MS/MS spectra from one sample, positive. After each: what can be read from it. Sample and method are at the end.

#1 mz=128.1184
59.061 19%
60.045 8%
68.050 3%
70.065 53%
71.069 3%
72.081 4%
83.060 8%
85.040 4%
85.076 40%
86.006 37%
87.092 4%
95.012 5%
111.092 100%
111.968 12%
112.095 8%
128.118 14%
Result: Composition C6H14N3+; not identified further. (p = 1.00). It comes off at 5.6 min.
Peaks: 128.118 = C6H14N3+ precursor; 111.092 = C6H11N2+ loss of NH3; 85.076 = C4H9N2+ loss of C2H5N; 83.060 = C4H7N2+ loss of C2H7N; 70.065 = C4H8N+ loss of C2H6N2; 59.061 = C2H7N2+ loss of C4H7N
Ranked candidates for C6H13N3 [M+H]+: 2-(2-methyl-4,5-dihydroimidazol-1-yl)ethanamine, CC1=NCCN1CCN (0.10); none of these (0.90)

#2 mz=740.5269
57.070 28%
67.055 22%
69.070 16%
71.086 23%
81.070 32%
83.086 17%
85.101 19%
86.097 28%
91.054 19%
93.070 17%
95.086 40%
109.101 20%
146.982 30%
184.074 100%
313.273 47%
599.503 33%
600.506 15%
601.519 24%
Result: Composition C41H75NO8P+; not identified further. Class: Glycerophospholipids. (p = 1.00). It comes off at 5.6 min.
Peaks: 601.519 = C39H69O4+; 599.503 = C39H67O4+; 313.273 = C19H37O3+; 184.074 = C5H15NO4P+; 109.101 = C8H13+; 95.086 = C7H11+; 93.070 = C7H9+; 91.054 = C7H7+; 86.097 = C5H12N+; 85.101 = C6H13+; 83.086 = C6H11+; 81.070 = C6H9+; 71.086 = C5H11+; 69.070 = C5H9+; 67.055 = C5H7+; 57.070 = C4H9+

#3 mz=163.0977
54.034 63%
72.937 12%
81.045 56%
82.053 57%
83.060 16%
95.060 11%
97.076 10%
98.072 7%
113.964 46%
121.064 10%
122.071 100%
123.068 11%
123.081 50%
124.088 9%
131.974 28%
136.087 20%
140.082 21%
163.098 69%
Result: Composition C8H11N4+; not identified further. (p = 1.00). It comes off at 5.7 min.
Peaks: 163.098 = C8H11N4+ precursor; 136.087 = C7H10N3+ loss of HCN; 124.088 = C6H10N3+ loss of C2HN; 122.071 = C6H8N3+ loss of C2H3N; 121.064 = C6H7N3+•; 98.072 = C4H8N3+ loss of C4H3N; 97.076 = C5H9N2+ loss of C3H2N2; 95.060 = C5H7N2+ loss of C3H4N2; 83.060 = C4H7N2+ loss of C4H4N2; 81.045 = C4H5N2+ loss of C4H6N2; 54.034 = C3H4N+

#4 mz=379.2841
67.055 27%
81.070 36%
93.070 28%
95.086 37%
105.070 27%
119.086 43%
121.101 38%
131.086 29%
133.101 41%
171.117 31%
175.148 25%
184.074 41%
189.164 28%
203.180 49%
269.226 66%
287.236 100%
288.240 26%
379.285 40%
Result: Best formula C23H38O4 as [M+H]+; not identified further. It comes off at 5.6 min.
Peaks: 379.285 = C23H39O4+ precursor; 287.236 = C20H31O+ loss of C3H8O3; 269.226 = C20H29+; 203.180 = C15H23+; 189.164 = C14H21+; 184.074 = C9H12O4+•; 175.148 = C13H19+; 171.117 = C13H15+; 133.101 = C10H13+; 131.086 = C10H11+; 121.101 = C9H13+; 119.086 = C9H11+; 105.070 = C8H9+; 95.086 = C7H11+; 93.070 = C7H9+; 81.070 = C6H9+; 67.055 = C5H7+

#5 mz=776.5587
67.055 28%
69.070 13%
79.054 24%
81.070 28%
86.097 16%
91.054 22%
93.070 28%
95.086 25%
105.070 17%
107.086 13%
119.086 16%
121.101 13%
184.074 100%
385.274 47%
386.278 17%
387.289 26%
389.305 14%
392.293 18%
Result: Composition C45H79NO7P+; not identified further. Class: Glycerophospholipids. (p = 0.99). It comes off at 5.6 min.
Peaks: 389.305 = C25H41O3+; 387.289 = C25H39O3+; 184.074 = C5H15NO4P+; 121.101 = C9H13+; 119.086 = C9H11+; 107.086 = C8H11+; 105.070 = C8H9+; 95.086 = C7H11+; 93.070 = C7H9+; 91.054 = C7H7+; 86.097 = C5H12N+; 81.070 = C6H9+; 79.054 = C6H7+; 69.070 = C5H9+; 67.055 = C5H7+

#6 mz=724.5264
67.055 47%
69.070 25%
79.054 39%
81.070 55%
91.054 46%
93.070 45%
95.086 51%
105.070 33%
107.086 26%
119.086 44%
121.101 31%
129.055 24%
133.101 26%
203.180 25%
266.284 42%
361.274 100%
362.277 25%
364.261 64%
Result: Composition C41H75NO7P+; not identified further. Class: Glycerophospholipids. (p = 1.00). It comes off at 5.8 min.
Peaks: 364.261 = C18H39NO4P+; 361.274 = C23H37O3+; 266.284 = C18H36N+; 203.180 = C15H23+; 133.101 = C10H13+; 129.055 = C6H9O3+; 121.101 = C9H13+; 119.086 = C9H11+; 107.086 = C8H11+; 105.070 = C8H9+; 95.086 = C7H11+; 93.070 = C7H9+; 91.054 = C7H7+; 81.070 = C6H9+; 79.054 = C6H7+; 69.070 = C5H9+; 67.055 = C5H7+

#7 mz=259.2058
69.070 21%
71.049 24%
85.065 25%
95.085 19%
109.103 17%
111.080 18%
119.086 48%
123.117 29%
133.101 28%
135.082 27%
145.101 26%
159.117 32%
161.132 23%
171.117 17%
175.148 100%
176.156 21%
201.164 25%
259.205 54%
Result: Composition C18H27O+; not identified further. (p = 1.00). It comes off at 5.7 min.
Peaks: 259.205 = C18H27O+ precursor; 201.164 = C15H21+ loss of C3H6O; 176.156 = C13H20+•; 175.148 = C13H19+ loss of C5H8O; 171.117 = C13H15+ loss of C5H12O; 161.132 = C12H17+ loss of C6H10O; 159.117 = C12H15+; 145.101 = C11H13+; 133.101 = C10H13+; 123.117 = C9H15+; 119.086 = C9H11+; 111.080 = C7H11O+; 95.085 = C7H11+; 85.065 = C5H9O+; 71.049 = C4H7O+; 69.070 = C5H9+

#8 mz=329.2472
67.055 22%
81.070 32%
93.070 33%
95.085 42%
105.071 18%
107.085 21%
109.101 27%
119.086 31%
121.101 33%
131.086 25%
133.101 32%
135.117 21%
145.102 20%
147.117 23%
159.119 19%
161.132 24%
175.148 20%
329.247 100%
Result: Composition C22H33O2+; not identified further. Class: Fatty Acyls. (p = 1.00). It comes off at 5.7 min.
Peaks: 329.247 = C22H33O2+ precursor; 175.148 = C13H19+; 161.132 = C12H17+; 147.117 = C11H15+; 145.102 = C11H13+; 135.117 = C10H15+; 133.101 = C10H13+; 131.086 = C10H11+; 121.101 = C9H13+; 119.086 = C9H11+; 109.101 = C8H13+; 107.085 = C8H11+; 105.071 = C8H9+; 95.085 = C7H11+; 93.070 = C7H9+; 81.070 = C6H9+; 67.055 = C5H7+

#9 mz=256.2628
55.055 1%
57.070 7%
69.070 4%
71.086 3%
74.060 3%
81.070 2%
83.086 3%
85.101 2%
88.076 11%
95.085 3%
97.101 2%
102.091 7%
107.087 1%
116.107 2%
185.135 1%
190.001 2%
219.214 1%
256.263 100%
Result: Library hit: Palmitamide; C16H33NO; [M+H]+; CCCCCCCCCCCCCCCC(N)=O. Branching and double-bond position are not determined by this spectrum. It comes off at 5.7 min.
Peaks: 256.263 = C16H34NO+ precursor; 116.107 = C6H14NO+; 102.091 = C5H12NO+; 97.101 = C7H13+; 95.085 = C7H11+; 88.076 = C4H10NO+; 85.101 = C6H13+; 83.086 = C6H11+; 81.070 = C6H9+; 74.060 = C3H8NO+; 71.086 = C5H11+; 69.070 = C5H9+; 57.070 = C4H9+; 55.055 = C4H7+

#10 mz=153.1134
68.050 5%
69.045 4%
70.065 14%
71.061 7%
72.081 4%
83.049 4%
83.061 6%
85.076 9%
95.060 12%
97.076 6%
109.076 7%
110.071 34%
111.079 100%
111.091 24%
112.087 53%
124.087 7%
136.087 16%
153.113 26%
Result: Composition C7H13N4+; not identified further. (p = 1.00). It comes off at 5.8 min.
Peaks: 153.113 = C7H13N4+ precursor; 136.087 = C7H10N3+ loss of NH3; 124.087 = C6H10N3+ loss of CH3N; 112.087 = C5H10N3+ loss of C2H3N; 111.091 = C6H11N2+ loss of CH2N2; 110.071 = C5H8N3+ loss of C2H5N; 109.076 = C6H9N2+ loss of CH4N2; 97.076 = C5H9N2+ loss of C2H4N2; 95.060 = C5H7N2+ loss of C2H6N2; 85.076 = C4H9N2+ loss of C3H4N2; 83.061 = C4H7N2+ loss of C3H6N2; 71.061 = C3H7N2+ loss of C4H6N2; 70.065 = C4H8N+ loss of C3H5N3; 68.050 = C4H6N+ loss of C3H7N3

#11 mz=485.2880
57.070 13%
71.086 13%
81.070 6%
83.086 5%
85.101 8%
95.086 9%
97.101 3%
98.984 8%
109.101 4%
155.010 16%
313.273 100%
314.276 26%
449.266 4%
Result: Level 3: C22H45O9P | [M+H]+ | LPG 16:0 or isomer. Belongs to lysophosphatidylglycerol. It comes off at 5.6 min.
Peaks: 449.266 = C22H42O7P+ loss of 2 H2O; 313.273 = C19H37O3+; 155.010 = C3H8O5P+; 109.101 = C8H13+

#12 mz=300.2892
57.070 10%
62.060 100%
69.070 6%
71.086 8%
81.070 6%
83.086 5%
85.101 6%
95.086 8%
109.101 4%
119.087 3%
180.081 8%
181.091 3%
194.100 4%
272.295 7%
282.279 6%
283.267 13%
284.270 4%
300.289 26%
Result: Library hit: Palmitoylethanolamide; C18H37NO2; [M+H]+; CCCCCCCCCCCCCCCC(=O)NCCO. Shorthand NAE 16:0. Branching and double-bond position are not determined by this spectrum. Belongs to Carboximidic acids and derivatives. It comes off at 5.6 min.
Peaks: 300.289 = C18H38NO2+ precursor; 282.279 = C18H36NO+ loss of H2O; 109.101 = C8H13+; 95.086 = C7H11+; 85.101 = C6H13+; 83.086 = C6H11+; 81.070 = C6H9+; 71.086 = C5H11+; 69.070 = C5H9+; 62.060 = C2H8NO+; 57.070 = C4H9+

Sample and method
Source: Mus musculus
Acquired on: Q-Exactive
Preparation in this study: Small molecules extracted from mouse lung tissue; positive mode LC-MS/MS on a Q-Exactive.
Genotype: LDLR knockout
Medium: high-fat diet
Method: positive mode LC-MS/MS, Q-Exactive
Material: lung tissue
Title: Mouse Lung Tissue Extract
Tags: Mouse, Lung
MassIVE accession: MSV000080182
